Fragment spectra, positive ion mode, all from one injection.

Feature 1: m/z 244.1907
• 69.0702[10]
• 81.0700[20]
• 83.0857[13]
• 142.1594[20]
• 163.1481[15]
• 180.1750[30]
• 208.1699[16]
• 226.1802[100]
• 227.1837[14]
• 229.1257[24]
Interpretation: Ion C13H26NO3+, likely [M+H]+ of C13H25NO3; structure open. Likely class: Fatty Acyls. RT 3.8 min.
Peak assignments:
  69.0702 = C5H9+
  81.0700 = C6H9+
  83.0857 = C6H11+
  142.1594 = C9H20N+
  163.1481 = C12H19+
  180.1750 = C12H22N+
  208.1699 = C13H22NO+
  226.1802 = C13H24NO2+
Chance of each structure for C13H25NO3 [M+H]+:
  21% 13-amino-13-oxotridecanoic acid, NC(=O)CCCCCCCCCCCC(=O)O (in silico)
  79% none of these

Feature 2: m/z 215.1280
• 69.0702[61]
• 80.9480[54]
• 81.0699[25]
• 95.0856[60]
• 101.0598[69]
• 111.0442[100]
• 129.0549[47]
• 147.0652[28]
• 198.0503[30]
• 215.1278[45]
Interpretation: Ion formula C11H19O4+; adduct and structure open. RT 3.8 min.
Peak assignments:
  69.0702 = C5H9+
  81.0699 = C6H9+
  95.0856 = C7H11+
  101.0598 = C5H9O2+
  111.0442 = C6H7O2+
  129.0549 = C6H9O3+
  147.0652 = C6H11O4+
  215.1278 = C11H19O4+ (precursor)
Chance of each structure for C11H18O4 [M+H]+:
  15% 3,3-dimethyl-1,5-dioxacycloundecane-6,11-dione, CC1(C)COC(=O)CCCCC(=O)OC1
  4% 2-methyl-1,6-dioxacyclododecane-7,12-dione, CC1CCCOC(=O)CCCCC(=O)O1
  81% none of these

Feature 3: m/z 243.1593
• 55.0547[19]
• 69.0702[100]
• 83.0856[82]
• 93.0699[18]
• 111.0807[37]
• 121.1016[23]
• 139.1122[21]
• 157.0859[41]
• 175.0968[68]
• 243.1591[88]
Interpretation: Ion formula C13H23O4+; adduct and structure open. RT 3.6 min.
Peak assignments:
  55.0547 = C4H7+
  69.0702 = C5H9+
  83.0856 = C6H11+
  93.0699 = C7H9+
  111.0807 = C7H11O+
  121.1016 = C9H13+
  139.1122 = C9H15O+
  157.0859 = C8H13O3+
  175.0968 = C8H15O4+
  243.1591 = C13H23O4+ (precursor)

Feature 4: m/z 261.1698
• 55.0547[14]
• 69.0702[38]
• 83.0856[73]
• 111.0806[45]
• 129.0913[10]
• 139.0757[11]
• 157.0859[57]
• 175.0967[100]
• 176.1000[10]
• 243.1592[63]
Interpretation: Ion C13H25O5+, likely [M+H]+ of C13H24O5; structure open. Likely class: Hydroxy acids and derivatives. RT 3.6 min.
Peak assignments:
  55.0547 = C4H7+
  69.0702 = C5H9+
  83.0856 = C6H11+
  111.0806 = C7H11O+
  129.0913 = C7H13O2+
  139.0757 = C8H11O2+
  157.0859 = C8H13O3+
  175.0967 = C8H15O4+
  243.1592 = C13H23O4+
Chance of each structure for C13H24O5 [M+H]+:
  12% CC(C)(CO)COC(=O)CCCCCCC(=O)O (in silico)
  6% 8-(5-hydroxypentoxy)-8-oxooctanoic acid, O=C(O)CCCCCCC(=O)OCCCCCO
  82% none of these

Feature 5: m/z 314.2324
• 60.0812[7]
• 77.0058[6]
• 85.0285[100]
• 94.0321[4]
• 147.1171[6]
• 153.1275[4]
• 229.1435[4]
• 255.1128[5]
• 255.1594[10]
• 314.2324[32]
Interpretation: Level 3: CAR 10:1 | C17H31NO4 | [M+H]+. Double-bond position and branching are not determined. RT 3.8 min.
Peak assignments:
  60.0812 = C3H10N+
  85.0285 = C4H5O2+
  147.1171 = C11H15+
  153.1275 = C10H17O+
  255.1594 = C14H23O4+
  314.2324 = C17H32NO4+ (precursor)

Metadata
Organism: Homo sapiens
Instrument: Q Exactive
Study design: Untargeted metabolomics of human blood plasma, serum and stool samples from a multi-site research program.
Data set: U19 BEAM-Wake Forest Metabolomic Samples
